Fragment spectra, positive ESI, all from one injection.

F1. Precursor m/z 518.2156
69.0699;38|81.0698;45 [C6H9+]|95.0854;35|109.1009;36|203.0698;41 [C12H11O3+]
240.0995;41 [C13H15NNaO2+]|243.0643;35|253.1948;43 [C19H25+]|271.2053;78 [C19H27O+]|273.0753;190 [C15H13O5+]
279.1259;66|315.0856;126 [C17H15O6+]|329.2108;35|343.1897;39|351.1923;77 [C21H28NaO3+ (C7H5NO4 lost)]
365.1589;70 [C19H25O7+ (C9H8NNa lost)]|382.1893;47|383.1689;93|413.3045;58|419.1729;62
428.2189;90 [C26H31NNaO3+ (C2H2O4 lost)]|430.1979;85 [C25H29NNaO4+ (C3H4O3 lost)]|456.2139;211 [C27H31NNaO4+ (CH2O3 lost)]|474.2241;999 [C27H33NNaO5+ (CO2 lost)]|475.2273;150
500.1021;106|501.1207;37|518.2136;766 [C28H33NNaO7+ precursor]
Annotation?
Likely formula C28H33NO7 ([M+Na]+, ion C28H33NNaO7+). (p = 0.90). RT 5.5 min.
Possible structures for C28H33NO7 [M+Na]+ (probability): Cytochalasine, CC1CC=CC2C3OC3(C)C(C)C3C(Cc4ccccc4)NC(=O)C23OC(=O)OC=CC(C)(O)C1=O: 30%; CC1=C2C(Cc3ccccc3)NC(=O)C23OC(=O)OC=CC(C)(O)C(=O)C(C)CC=CC3C(O)C1C: 24%; none of these: 46%

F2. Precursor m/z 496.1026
74.0963;33|95.0854;17 [C7H11+]|135.0803;15 [C9H11O+]|166.0491;14 [C8H8NO3+]|168.1015;18
178.0835;48|208.0409;22|265.0467;69|273.0750;31|282.0754;21
293.0414;144|294.0463;26|310.0439;25|311.0523;24|316.6695;35
337.0136;16|365.0087;30|367.0230;20 [C12H5F2N6O6+ (C6H11NO2 lost)]|435.0864;18 [C17H13F2N6O6+ (CH3NO2 lost)]|438.0695;16
439.0771;15|450.0959;16 [C17H14F2N7O6+ (CH2O2 lost)]|454.2179;14|463.2444;21|477.2556;16
478.0901;54 [C18H14F2N7O7+ (H2O lost)]|479.1250;19|496.1008;999 [C18H16F2N7O8+ precursor]
What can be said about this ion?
Precursor ion composition C18H16F2N7O8+; no structure assigned. RT 5.4 min.

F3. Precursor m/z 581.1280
167.0811;32|187.0750;20|215.0698;53 [C13H11O3+]|216.0412;39|217.0488;47 [C12H9O4+]
219.0647;28|231.0647;84 [C13H11O4+]|243.0647;999 [C14H11O4+]|244.0682;74|245.0439;119 [C13H9O5+]
247.0595;89 [C13H11O5+]|249.0388;71 [C12H9O6+]|257.0439;93 [C14H9O5+]|261.0752;133 [C14H13O5+]|271.0595;397 [C15H11O5+]
272.0637;41|273.0392;31|273.0751;54 [C15H13O5+]|274.0470;28|275.0545;337 [C14H11O6+]
276.0584;25|289.0703;30|293.0649;228 [C14H13O7+]|545.1066;40 [C29H21O11+ (2 H2O lost)]|563.1155;44 [C29H23O12+ (H2O lost)]
Identity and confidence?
Best ion formula, uncertain: C29H25O13+. (p = 0.81). RT 4.9 min.

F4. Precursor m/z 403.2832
81.0698;228 [C6H9+]|93.0697;84 [C7H9+]|95.0853;126 [C7H11+]|105.0697;96 [C8H9+]|107.0853;292 [C8H11+]
109.1010;76 [C8H13+]|119.0853;81 [C9H11+]|121.1009;133|133.1009;90 [C10H13+]|135.1166;168 [C10H15+]
147.1165;216 [C11H15+]|149.1322;101 [C11H17+]|159.1164;71 [C12H15+]|161.1322;353 [C12H17+]|163.1477;120 [C12H19+]
173.1321;95 [C13H17+]|175.1478;135 [C13H19+]|187.1478;79 [C14H19+]|189.1270;280 [C13H17O+]|283.2414;99
321.2569;87 [C24H33+ (CH6O4 lost)]|323.2721;79|339.2672;249 [C24H35O+ (CH2O2 + H2O lost)]|357.2779;257 [C24H37O2+ (CH2O2 lost)]|367.2621;256 [C25H35O2+ (2 H2O lost)]
385.2728;477 [C25H37O3+ (H2O lost)]|386.2759;93|403.2833;999 [C25H39O4+ precursor]
What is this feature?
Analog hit: Deoxycholic acid | CC(CCC(=O)O)C1CCC2C3CCC4CC(O)CCC4(C)C3CC(O)C12C | [M+H-H2O]+ | delta +27.9949 | +CO. That gives C25H39O4+. The formula is firmer than the structure. RT 5.2 min.

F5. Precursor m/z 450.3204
69.0699;60 [C5H9+]|81.0697;195 [C6H9+]|83.0853;60 [C6H11+]|93.0697;67 [C7H9+]|95.0490;140 [C6H7O+]
95.0854;175 [C7H11+]|107.0853;143 [C8H11+]|109.1010;140 [C8H13+]|119.0853;161 [C9H11+]|121.1009;135
123.0438;344 [C7H7O2+]|123.1165;242 [C9H15+]|135.1166;124 [C10H15+]|155.0701;125 [C8H11O3+]|185.0960;60 [C13H13O+]
191.1792;99 [C14H23+]|225.1274;69 [C16H17O+]|251.2002;175 [C16H27O2+ (C10H17NO3 lost)]|263.1998;70 [C17H27O2+ (C9H17NO3 lost)]|295.2045;101
313.2154;69|327.2309;58|355.2263;81 [C23H31O3+ (C3H13NO2 lost)]|373.2365;150 [C23H33O4+ (C3H11NO lost)]|387.2517;114 [C24H35O4+ (C2H9NO lost)]
394.0705;70|405.2625;999 [C24H37O5+ (C2H7N lost)]|406.2661;168
Best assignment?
Likely formula C26H40O5 ([M+NH4]+, ion C26H44NO5+). (p = 0.95). RT 6.9 min.

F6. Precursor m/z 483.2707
151.0724;336 [C7H12NaO2+]|152.0776;8|153.0880;60 [C7H14NaO2+]|163.0724;28 [C8H12NaO2+]|181.0829;42 [C8H14NaO3+]
183.0987;41 [C8H16NaO3+]|195.0986;8|213.1088;25 [C9H18NaO4+]|255.0644;16 [C15H11O4+]|265.0853;12
271.0596;214|272.0633;24|273.0752;13|285.0750;13|315.0859;27
421.1269;17|453.1511;27|465.2630;14|483.2708;999 [C27H40NaO6+ precursor]
Identity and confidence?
Ion formula C27H40NaO6+; adduct and structure open. Another ion of the same compound would help confirm this. (p = 0.95). RT 4.4 min.

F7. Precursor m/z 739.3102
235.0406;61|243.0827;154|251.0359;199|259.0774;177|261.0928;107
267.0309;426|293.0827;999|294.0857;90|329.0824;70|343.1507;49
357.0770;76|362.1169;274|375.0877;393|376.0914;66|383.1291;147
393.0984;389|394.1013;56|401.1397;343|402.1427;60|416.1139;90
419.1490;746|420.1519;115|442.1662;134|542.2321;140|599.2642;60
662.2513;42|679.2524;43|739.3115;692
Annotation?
No confident match or formula. RT 4.5 min.

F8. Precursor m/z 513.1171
67.0542;55 [C5H7+]|69.0698;23 [C5H9+]|81.0697;58 [C6H9+]|83.0853;23|85.0283;30 [C4H5O2+]
95.0489;100 [C6H7O+]|95.0853;56|109.1011;29|121.1010;18|135.0801;51 [C9H11O+]
141.0180;23 [C6H5O4+]|227.0828;90|247.0961;21|249.1116;47|263.2367;27
337.2727;39|442.1035;48 [C26H18O7+•]|443.1105;31 [C26H19O7+ (C3H2O2 lost)]|453.0957;65 [C27H17O7+ (C2H4O2 lost)]|455.0737;30 [C26H15O8+ (C3H6O lost)]
467.1119;105 [C28H19O7+ (CH2O2 lost)]|469.1301;32|470.0975;82 [C27H18O8+•]|471.1059;128 [C27H19O8+ (C2H2O lost)]|485.1218;115 [C28H21O8+ (CO lost)]
495.1069;48 [C29H19O8+ (H2O lost)]|498.0933;68 [C28H18O9+•]|513.1170;999 [C29H21O9+ precursor]
What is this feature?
Ion formula C29H21O9+; adduct and structure open. (p = 0.93). RT 6.5 min.

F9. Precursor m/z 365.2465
81.0697;56 [C6H9+]|93.0697;45 [C7H9+]|95.0490;71 [C6H7O+]|95.0853;69 [C7H11+]|105.0697;49 [C8H9+]
107.0853;48 [C8H11+]|109.1010;89 [C8H13+]|119.0853;33 [C9H11+]|121.1010;47|123.0438;66 [C7H7O2+]
133.1009;308 [C10H13+]|135.1166;52 [C10H15+]|145.1008;31 [C11H13+]|147.1165;57 [C11H15+]|155.0699;40
156.0732;27|185.1320;29 [C14H17+ (C11H16O2 lost)]|189.1633;35 [C14H21+ (C11H12O2 lost)]|192.1827;31|277.1941;38 [C21H25+ (C4H8O2 lost)]
296.2082;33|319.2411;108 [C24H31+ (CH2O2 lost)]|323.1998;27 [C22H27O2+ (C3H6 lost)]|328.2342;27|329.2071;32
346.2451;61|347.2371;92 [C25H31O+ (H2O lost)]|365.2465;999 [C25H33O2+ precursor]
Best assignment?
Best ion formula, uncertain: C25H33O2+. (p = 0.56). RT 6.1 min.

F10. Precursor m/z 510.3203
81.0697;152 [C6H9+]|95.0489;124 [C6H7O+]|95.0854;157 [C7H11+]|107.0853;107 [C8H11+]|109.1009;358 [C8H13+]
121.1009;108|123.0437;170 [C7H7O2+]|133.1009;186 [C10H13+]|147.1165;109 [C11H15+]|155.0698;147 [C8H11O3+]
156.1016;119 [C8H14NO2+]|168.1015;999 [C9H14NO2+]|189.1633;315 [C14H21+]|201.1634;180 [C15H21+]|203.1061;109 [C13H15O2+]
210.1484;322 [C12H20NO2+]|235.1319;283 [C14H19O3+]|274.1795;127 [C17H24NO2+]|276.1950;214 [C17H26NO2+]|293.1891;131 [C21H25O+]
311.2001;118 [C21H27O2+ (C10H17NO3 lost)]|337.2729;120 [C21H37O3+ (C10H7NO2 lost)]|339.2882;385 [C21H39O3+ (C10H5NO2 lost)]|343.2257;764 [C22H31O3+ (C9H13NO2 lost)]|354.2420;138 [C23H32NO2+ (C8H12O3 lost)]
356.2574;523 [C23H34NO2+ (C8H10O3 lost)]|368.2578;128 [C24H34NO2+ (C7H10O3 lost)]|510.3209;260 [C31H44NO5+ precursor]
Which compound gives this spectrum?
Best ion formula, uncertain: C31H44NO5+. (p = 0.79). RT 6.6 min.

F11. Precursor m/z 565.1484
85.0646;56 [C5H9O+]|113.0594;47 [C6H9O2+]|198.1122;83|215.0697;82|217.0854;633
218.0891;53|233.0801;141|242.0870;106 [C8H12N5O4+]|243.0635;175|243.0823;546
261.0750;999|262.0784;96|268.0650;59|269.0612;349|270.0673;96
272.0813;61|273.0754;67|286.0752;107|287.0718;719|288.0755;50
461.1229;63|484.1458;49 [C23H18N9O4+ (CHF2NO lost)]|485.1396;390 [C23H15F2N10O+ (CH4O4 lost)]|486.1436;59|503.1498;251 [C23H17F2N10O2+ (CH2O3 lost)]
529.1226;181 [C24H16FN9O5+•]|547.1384;141 [C24H17F2N10O4+ (H2O lost)]|565.1552;45 [C24H19F2N10O5+ precursor]
Annotation?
Formula C24H18F2N10O5 ([M+H]+), rings plus double bonds: 20. No structure assigned. RT 4.1 min.

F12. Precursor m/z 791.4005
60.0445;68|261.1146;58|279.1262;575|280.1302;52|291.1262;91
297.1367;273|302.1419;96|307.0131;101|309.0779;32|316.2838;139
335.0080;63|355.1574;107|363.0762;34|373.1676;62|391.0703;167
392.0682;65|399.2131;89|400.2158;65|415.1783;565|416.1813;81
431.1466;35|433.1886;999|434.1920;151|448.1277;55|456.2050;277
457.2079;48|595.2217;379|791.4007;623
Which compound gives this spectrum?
No confident match or formula. RT 5.7 min.

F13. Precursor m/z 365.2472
81.0697;69 [C6H9+]|93.0698;45 [C7H9+]|95.0854;143 [C7H11+]|105.0696;46 [C8H9+]|107.0853;53 [C8H11+]
109.1010;65 [C8H13+]|119.0854;40 [C9H11+]|121.1010;44|123.0438;44 [C7H7O2+]|133.1009;80 [C10H13+]
135.1166;65 [C10H15+]|145.1009;48 [C11H13+]|147.1166;83 [C11H15+]|183.1166;40 [C14H15+ (C11H18O2 lost)]|185.1322;62 [C14H17+ (C11H16O2 lost)]
189.1635;34 [C14H21+ (C11H12O2 lost)]|211.1476;33 [C16H19+ (C9H14O2 lost)]|223.1477;32 [C17H19+ (C8H14O2 lost)]|225.1631;54 [C17H21+ (C8H12O2 lost)]|229.1218;49 [C15H17O2+ (C10H16 lost)]
263.1790;42 [C20H23+ (C5H10O2 lost)]|277.1943;47 [C21H25+ (C4H8O2 lost)]|319.2411;273 [C24H31+ (CH2O2 lost)]|320.2446;50|329.2088;55
347.2365;355 [C25H31O+ (H2O lost)]|348.2401;55|365.2466;999 [C25H33O2+ precursor]
What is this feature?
Best ion formula, uncertain: C25H33O2+. (p = 0.56). RT 5.6 min.

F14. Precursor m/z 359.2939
69.0698;133 [C5H9+]|81.0697;411 [C6H9+]|93.0697;190 [C7H9+]|95.0854;470 [C7H11+]|107.0853;425 [C8H11+]
109.1010;243 [C8H13+]|119.0852;130 [C9H11+]|121.1010;283|123.1165;185 [C9H15+]|135.1166;830 [C10H15+]
137.1323;186 [C10H17+]|145.1009;182 [C11H13+]|147.1165;220 [C11H15+]|149.1322;412 [C11H17+]|153.1270;999 [C10H17O+]
159.1165;136 [C12H15+]|161.1321;172 [C12H17+ (C12H22O2 lost)]|163.1477;435 [C12H19+ (C12H20O2 lost)]|187.1478;218 [C14H19+ (C10H20O2 lost)]|189.1633;143 [C14H21+ (C10H18O2 lost)]
191.1427;310 [C13H19O+ (C11H20O lost)]|214.1070;157|269.2254;133 [C20H29+ (C4H10O2 lost)]|272.0799;138|283.2415;174 [C21H31+ (C3H8O2 lost)]
323.2724;361 [C24H35+ (2 H2O lost)]|341.2829;523 [C24H37O+ (H2O lost)]|359.2935;885 [C24H39O2+ precursor]
Annotation?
Ion formula C24H39O2+; adduct and structure open. (p = 1.00). RT 7.2 min.

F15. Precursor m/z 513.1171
190.0861;16|217.0500;12|221.0440;15|231.0626;12|259.0595;20
314.0477;12|365.2090;19|399.2136;30|428.0870;19|438.0725;12
442.1047;29|443.1114;82 [C26H19O7+ (C3H2O2 lost)]|453.0964;33 [C27H17O7+ (C2H4O2 lost)]|455.0753;51 [C26H15O8+ (C3H6O lost)]|456.0830;57
457.1306;58|467.1101;24 [C28H19O7+ (CH2O2 lost)]|470.0986;370 [C27H18O8+•]|471.1056;240 [C27H19O8+ (C2H2O lost)]|472.1098;30
483.0707;48 [C27H15O9+ (C2H6 lost)]|485.1223;575 [C28H21O8+ (CO lost)]|486.1252;86|495.1180;21|498.0942;44
513.1176;999 [C29H21O9+ precursor]
Which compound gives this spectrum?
Best ion formula, uncertain: C29H21O9+. (p = 0.63). RT 5.3 min.

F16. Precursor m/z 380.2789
62.0601;51 [C2H8NO+]|67.0542;43 [C5H7+]|69.0698;53 [C5H9+]|71.0855;90 [C5H11+]|81.0698;82 [C6H9+]
83.0854;59 [C6H11+]|91.0540;147 [C7H7+]|93.0697;40|95.0853;80 [C7H11+]|99.0802;79 [C6H11O+]
107.0853;38|109.1009;60 [C8H13+]|121.1010;48|123.1166;139 [C9H15+]|132.0806;273 [C9H10N+]
135.1165;33|145.1009;36|156.0357;63|222.1848;205 [C14H24NO+ (C8H14O3 lost)]|228.0563;38
279.1518;84|293.0533;52|320.2576;999 [C20H34NO2+ (C2H4O2 lost)]|321.2610;124|323.1169;48
360.1789;392|360.6808;117|363.2182;33
What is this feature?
Ion formula C22H38NO4+; adduct and structure open. (p = 0.98). RT 6.5 min.

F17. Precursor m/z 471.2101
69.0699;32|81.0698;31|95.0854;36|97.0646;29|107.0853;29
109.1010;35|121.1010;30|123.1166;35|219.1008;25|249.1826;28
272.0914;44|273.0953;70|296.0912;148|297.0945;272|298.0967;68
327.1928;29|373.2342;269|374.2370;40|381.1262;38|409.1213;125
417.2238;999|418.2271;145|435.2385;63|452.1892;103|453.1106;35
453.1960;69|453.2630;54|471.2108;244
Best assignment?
No confident match or formula. RT 5.1 min.

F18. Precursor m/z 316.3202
57.0701;17 [C4H9+]|70.0650;18 [C4H8N+]|71.0854;12 [C5H11+]|85.1010;8 [C6H13+]|88.0755;57 [C4H10NO+]
102.0912;22 [C5H12NO+]|106.0860;60 [C4H12NO2+]|173.1320;7|199.0636;7|217.0745;8
243.1319;12|252.1374;6|269.1891;12|272.2935;5 [C17H38NO+ (C2H4O lost)]|275.1496;7
284.1579;6|293.1633;7|298.3094;45 [C19H40NO+ (H2O lost)]|316.3200;999 [C19H42NO2+ precursor]
What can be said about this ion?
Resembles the [M+H]+ spectrum of Lauryldiethanolamine (CCCCCCCCCCCCN(CCO)CCO, m/z 274.2741); the precursor differs by +C3H6. That gives C19H41NO2 ([M+H]+). Treat the relationship as a lead only. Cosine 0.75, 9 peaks. RT 6.3 min.

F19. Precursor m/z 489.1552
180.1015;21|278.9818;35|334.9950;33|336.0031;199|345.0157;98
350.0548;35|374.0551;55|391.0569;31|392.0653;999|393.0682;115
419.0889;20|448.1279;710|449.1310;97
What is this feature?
Not annotated. RT 5.0 min.

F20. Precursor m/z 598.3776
57.0701;90 [C4H9+]|67.0542;113 [C5H7+]|69.0334;86 [C4H5O+]|71.0854;84 [C5H11+]|81.0334;94 [C5H5O+]
81.0697;205 [C6H9+]|83.0853;80 [C6H11+]|84.0806;59|85.0283;84 [C4H5O2+]|85.1011;67 [C6H13+]
95.0853;214 [C7H11+]|97.0282;238 [C5H5O2+]|99.0439;411 [C5H7O2+]|109.0282;327 [C6H5O2+]|109.1010;127 [C8H13+]
123.1164;66 [C9H15+]|127.0387;999 [C6H7O3+]|138.0911;133|145.0493;165 [C6H9O4+]|231.0646;249 [C13H11O4+]
239.2362;158 [C16H31O+]|243.0646;98 [C14H11O4+]|257.0440;67 [C14H9O5+]|275.0550;63 [C14H11O6+]|303.0493;394
383.2780;233|401.2887;285 [C22H41O6+ (C6H15NO6 lost)]|580.0691;60
Annotation?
Likely formula C28H52O12 ([M+NH4]+, ion C28H56NO12+). (p = 0.97). RT 6.7 min.

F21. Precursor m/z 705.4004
89.0594;12 [C4H9O2+]|133.0854;6|184.0727;19|185.0413;8|347.0935;17 [C12H20NaO10+]
543.3491;268 [C27H52NaO9+ (C6H10O5 lost)]|544.3522;48|705.3997;999 [C33H62NaO14+ precursor]
Identity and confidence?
Likely formula C33H62O14 ([M+Na]+, ion C33H62NaO14+). Likely class: Glycerolipids. (p = 0.98). RT 7.0 min.

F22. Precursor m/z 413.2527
71.0491;572 [C4H7O+]|81.0698;474 [C6H9+]|93.0698;439 [C7H9+]|95.0855;453 [C7H11+]|107.0853;987 [C8H11+]
109.1010;791 [C8H13+]|119.0853;492 [C9H11+]|121.1010;597|123.0438;550 [C7H7O2+]|125.0959;781 [C8H13O+]
127.1115;329 [C8H15O+]|133.1009;509 [C10H13+]|135.1167;435 [C10H15+]|139.0387;701 [C7H7O3+]|143.1065;999 [C8H15O2+]
145.1011;567 [C11H13+]|147.1166;361 [C11H15+]|149.1321;474 [C11H17+]|153.0543;562 [C8H9O3+]|153.1272;337 [C10H17O+]
187.1479;610 [C14H19+]|189.1634;385 [C14H21+]|205.1585;379 [C14H21O+]|241.1229;341|327.1946;548 [C21H27O3+ (CH10O4 lost)]
359.2211;607 [C22H31O4+ (3 H2O lost)]|377.2325;438 [C22H33O5+ (2 H2O lost)]|395.2436;346
Identity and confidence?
Ion formula C22H37O7+; adduct and structure open. Likely class: Prenol lipids. (p = 0.98). RT 3.8 min.

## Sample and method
Sample origin: Alternaria
MS platform: Q Exactive
Study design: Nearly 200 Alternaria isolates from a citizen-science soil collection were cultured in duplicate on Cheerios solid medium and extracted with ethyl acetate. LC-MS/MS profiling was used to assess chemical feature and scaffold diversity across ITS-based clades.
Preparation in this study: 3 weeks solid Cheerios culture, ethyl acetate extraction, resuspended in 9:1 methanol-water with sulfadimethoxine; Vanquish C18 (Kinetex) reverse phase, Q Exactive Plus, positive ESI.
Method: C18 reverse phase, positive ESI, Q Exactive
Time: 3 weeks
Material: fungal culture extract
Extract: ethyl acetate
Dataset: Chemical and Genetic Fungal Diversity
Accession: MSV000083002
